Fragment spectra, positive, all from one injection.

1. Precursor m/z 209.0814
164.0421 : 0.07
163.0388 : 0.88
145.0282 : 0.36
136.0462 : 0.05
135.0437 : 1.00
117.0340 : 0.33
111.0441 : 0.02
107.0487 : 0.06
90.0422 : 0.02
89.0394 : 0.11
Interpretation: C11H12O4, seen as [M+H]+. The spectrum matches Ethyl caffeate, CCOC(=O)C=Cc1ccc(O)c(O)c1 (MSI level 2). Compound class: Phenylpropanoids and polyketides / Cinnamic acids and derivatives. RT = 4.6 min.
Fragment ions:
  163.0388 C9H7O3+ caffeoyl acylium
  145.0282 C9H5O2+ (loss of C2H8O2)
  135.0437 C8H7O2+ (loss of C3H6O2)
  117.0340 C8H5O+ (loss of C3H8O3)
  107.0487 C7H7O+
  89.0394 C7H5+

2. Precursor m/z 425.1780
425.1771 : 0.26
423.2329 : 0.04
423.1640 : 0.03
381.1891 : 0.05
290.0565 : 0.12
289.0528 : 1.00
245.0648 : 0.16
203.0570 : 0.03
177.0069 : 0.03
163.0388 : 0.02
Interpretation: Likely formula C19H30O9 ([M+Na]+, ion C19H30NaO9+). RT = 4.8 min.
Fragment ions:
  425.1771 C19H30NaO9+ precursor
  381.1891 C18H30NaO7+ (loss of CO2)
  289.0528 C9H14NaO9+
  245.0648 C10H13O7+
Possible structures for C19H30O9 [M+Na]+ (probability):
  C=CC(C)(CCC=C(C)C)OC1OC(COC(=O)CC(=O)O)C(O)C(O)C1O, p=0.30
  CC(C)=CCCC(C)=CCOC1OC(COC(=O)CC(=O)O)C(O)C(O)C1O, p=0.26
  none of these, p=0.44

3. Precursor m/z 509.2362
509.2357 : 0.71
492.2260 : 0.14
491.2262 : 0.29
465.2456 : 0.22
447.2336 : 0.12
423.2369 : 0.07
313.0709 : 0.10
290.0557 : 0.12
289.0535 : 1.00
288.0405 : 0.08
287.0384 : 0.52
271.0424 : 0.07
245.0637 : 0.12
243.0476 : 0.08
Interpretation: Likely formula C24H38O10 ([M+Na]+, ion C24H38NaO10+). RT = 5.1 min.
Fragment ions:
  509.2357 C24H38NaO10+ precursor
  491.2262 C24H36NaO9+ (loss of H2O)
  465.2456 C23H38NaO8+ (loss of CO2)
  289.0535 C9H14NaO9+
  287.0384 C9H12NaO9+
  271.0424 C9H12NaO8+
  245.0637 C8H14NaO7+
  243.0476 C8H12NaO7+

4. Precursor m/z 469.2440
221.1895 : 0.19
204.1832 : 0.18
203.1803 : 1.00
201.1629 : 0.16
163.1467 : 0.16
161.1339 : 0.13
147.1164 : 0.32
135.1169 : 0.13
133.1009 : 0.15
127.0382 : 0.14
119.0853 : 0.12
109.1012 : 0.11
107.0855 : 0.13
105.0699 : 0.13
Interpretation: Composition C24H37O9+; not identified further. RT = 5.1 min.
Fragment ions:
  221.1895 C15H25O+
  203.1803 C15H23+
  201.1629 C15H21+
  147.1164 C11H15+
  135.1169 C10H15+
  133.1009 C10H13+
  127.0382 C6H7O3+
  119.0853 C9H11+
  109.1012 C8H13+
  107.0855 C8H11+
  105.0699 C8H9+

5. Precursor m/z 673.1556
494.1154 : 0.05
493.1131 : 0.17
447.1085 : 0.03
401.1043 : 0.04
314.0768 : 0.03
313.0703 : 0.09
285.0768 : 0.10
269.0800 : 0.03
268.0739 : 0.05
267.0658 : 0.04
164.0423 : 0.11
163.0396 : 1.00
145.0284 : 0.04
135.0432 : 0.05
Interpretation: Likely formula C35H28O14 ([M+H]+, ion C35H29O14+). RT = 5.2 min.
Fragment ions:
  493.1131 C26H21O10+
  313.0703 C17H13O6+
  285.0768 C16H13O5+
  163.0396 C9H7O3+
  145.0284 C9H5O2+
  135.0432 C8H7O2+
Possible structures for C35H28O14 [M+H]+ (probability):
  O=C(C=Cc1ccc(O)c(O)c1)OC(Cc1ccc(O)c2c1C(C(=O)OC=Cc1ccc(O)c(O)c1)C(c1ccc(O)c(O)c1)O2)C(=O)O (in silico), p=0.11
  none of these, p=0.89

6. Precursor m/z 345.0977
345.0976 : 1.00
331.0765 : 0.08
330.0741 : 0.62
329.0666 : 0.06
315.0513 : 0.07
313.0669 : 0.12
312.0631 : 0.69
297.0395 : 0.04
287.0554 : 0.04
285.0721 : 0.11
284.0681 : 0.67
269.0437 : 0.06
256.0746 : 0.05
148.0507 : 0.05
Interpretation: Likely formula C18H16O7 ([M+H]+, ion C18H17O7+). Likely class: Flavonoids. RT = 5.5 min.
Fragment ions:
  345.0976 C18H17O7+ precursor
  330.0741 C17H14O7+•
  329.0666 C17H13O7+ (loss of CH4)
  312.0631 C17H12O6+•
  297.0395 C16H9O6+ (loss of C2H8O)
  287.0554 C15H11O6+ (loss of C3H6O)
  284.0681 C16H12O5+•
  269.0437 C15H9O5+ (loss of C3H8O2)
Possible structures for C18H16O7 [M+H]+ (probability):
  Cirsilineol, COc1cc(-c2cc(=O)c3c(O)c(OC)c(OC)cc3o2)ccc1O, p=0.50
  Eupatorin, COc1ccc(-c2cc(=O)c3c(O)c(OC)c(OC)cc3o2)cc1O, p=0.31
  none of these, p=0.19

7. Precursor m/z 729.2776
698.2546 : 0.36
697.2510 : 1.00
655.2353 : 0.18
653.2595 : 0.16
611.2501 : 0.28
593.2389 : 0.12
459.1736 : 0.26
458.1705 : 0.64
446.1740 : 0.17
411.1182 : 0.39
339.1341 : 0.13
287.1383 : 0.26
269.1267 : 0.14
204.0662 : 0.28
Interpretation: Formula C38H40N4O11, ion [M+H]+. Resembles Sao-PxB (C=CC1=C(C)C(=Cc2[nH]c(C3c4[nH]c(Cc5[nH]c(C=O)c(C)c5CCOC(=O)CC(=O)O)c(C)c4C(=O)C3C(=O)OC)c(CCC(=O)O)c2C)NC1=O) but not peak for peak; possibly an isomer. RT = 5.6 min.
Fragment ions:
  697.2510 C37H37N4O10+ (loss of CH4O)
  653.2595 C36H37N4O8+ (loss of C2H4O3)
  458.1705 C26H24N3O5+
  411.1182 C21H19N2O7+
  339.1341 C19H19N2O4+
  287.1383 C16H19N2O3+
  269.1267 C13H19NO5+•
  204.0662 C11H10NO3+

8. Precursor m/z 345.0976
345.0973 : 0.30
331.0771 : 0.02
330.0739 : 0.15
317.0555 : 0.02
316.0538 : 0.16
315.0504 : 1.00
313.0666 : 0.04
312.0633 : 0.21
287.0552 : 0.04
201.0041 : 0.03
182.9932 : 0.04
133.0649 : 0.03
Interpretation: [M+H]+ of Nevadensin (C18H16O7); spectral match. c1(OC)c(O)c(OC)c2oc(-c3ccc(OC)cc3)cc(=O)c2c1O. Belongs to Phenylpropanoids and polyketides / Flavonoids. RT = 5.8 min.
Fragment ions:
  345.0973 C18H17O7+ precursor
  330.0739 C17H14O7+•
  315.0504 C16H11O7+ (loss of C2H6)
  312.0633 C17H12O6+•
  287.0552 C15H11O6+ (loss of C3H6O)
  201.0041 C7H5O7+
  133.0649 C9H9O+

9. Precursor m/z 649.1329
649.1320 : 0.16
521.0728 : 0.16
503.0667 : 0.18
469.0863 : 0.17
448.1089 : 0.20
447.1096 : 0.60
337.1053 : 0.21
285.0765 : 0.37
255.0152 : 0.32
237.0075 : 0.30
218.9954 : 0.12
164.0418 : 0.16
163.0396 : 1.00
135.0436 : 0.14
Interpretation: Unknown. RT = 6.0 min

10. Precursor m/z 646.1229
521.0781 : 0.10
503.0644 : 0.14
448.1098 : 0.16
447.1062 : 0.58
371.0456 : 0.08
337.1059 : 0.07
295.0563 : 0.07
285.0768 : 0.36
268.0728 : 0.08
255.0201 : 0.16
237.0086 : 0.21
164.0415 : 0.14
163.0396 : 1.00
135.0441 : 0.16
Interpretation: No annotation. RT = 6.0 min

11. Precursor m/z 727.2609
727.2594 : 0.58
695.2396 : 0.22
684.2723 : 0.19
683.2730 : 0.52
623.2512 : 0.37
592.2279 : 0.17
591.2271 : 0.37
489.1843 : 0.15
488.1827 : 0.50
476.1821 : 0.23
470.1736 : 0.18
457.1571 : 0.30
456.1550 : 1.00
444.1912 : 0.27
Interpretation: Likely formula C38H38N4O11 ([M+H]+, ion C38H39N4O11+). Likely class: Tetrapyrroles and derivatives. RT = 6.1 min.
Fragment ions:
  727.2594 C38H39N4O11+ precursor
  683.2730 C37H39N4O9+ (loss of CO2)
  591.2271 C36H33NO7+•
  488.1827 C27H26N3O6+
  476.1821 C26H26N3O6+
  456.1550 C26H22N3O5+
  444.1912 C26H26N3O4+
Possible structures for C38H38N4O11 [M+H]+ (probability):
  C#CC1=C(C)C(=CC2=NC(=C3c4[nH]c(Cc5[nH]c(C=O)c(C)c5CCOC(=O)CC(=O)O)c(C)c4C(=O)C3C(=O)OC)C(CCC(=O)O)C2C)NC1=O (in silico), p=0.18
  none of these, p=0.82

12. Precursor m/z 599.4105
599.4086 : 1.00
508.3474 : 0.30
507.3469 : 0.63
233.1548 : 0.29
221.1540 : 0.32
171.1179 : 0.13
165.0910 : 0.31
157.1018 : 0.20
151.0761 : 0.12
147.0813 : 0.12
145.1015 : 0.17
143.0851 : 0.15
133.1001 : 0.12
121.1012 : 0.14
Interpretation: Composition C40H55O4+; not identified further. Likely class: Prenol lipids. RT = 6.8 min.
Fragment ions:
  599.4086 C40H55O4+ precursor
  507.3469 C33H47O4+ (loss of C7H8)
  221.1540 C14H21O2+
  171.1179 C13H15+
  165.0910 C10H13O2+
  157.1018 C12H13+
  151.0761 C9H11O2+
  147.0813 C10H11O+
  145.1015 C11H13+
  143.0851 C11H11+
  121.1012 C9H13+

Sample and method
Source given for the study: food metagenome
Acquired on: maXis
Study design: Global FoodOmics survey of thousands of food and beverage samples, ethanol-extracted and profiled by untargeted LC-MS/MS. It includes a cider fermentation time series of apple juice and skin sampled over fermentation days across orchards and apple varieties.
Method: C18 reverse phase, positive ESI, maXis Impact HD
Material: food
Extract: ethanol-water
Data set: GFOP - Food - Plate1-26;28
Tags: Food, Global FoodOmics, GFOP, Beverage
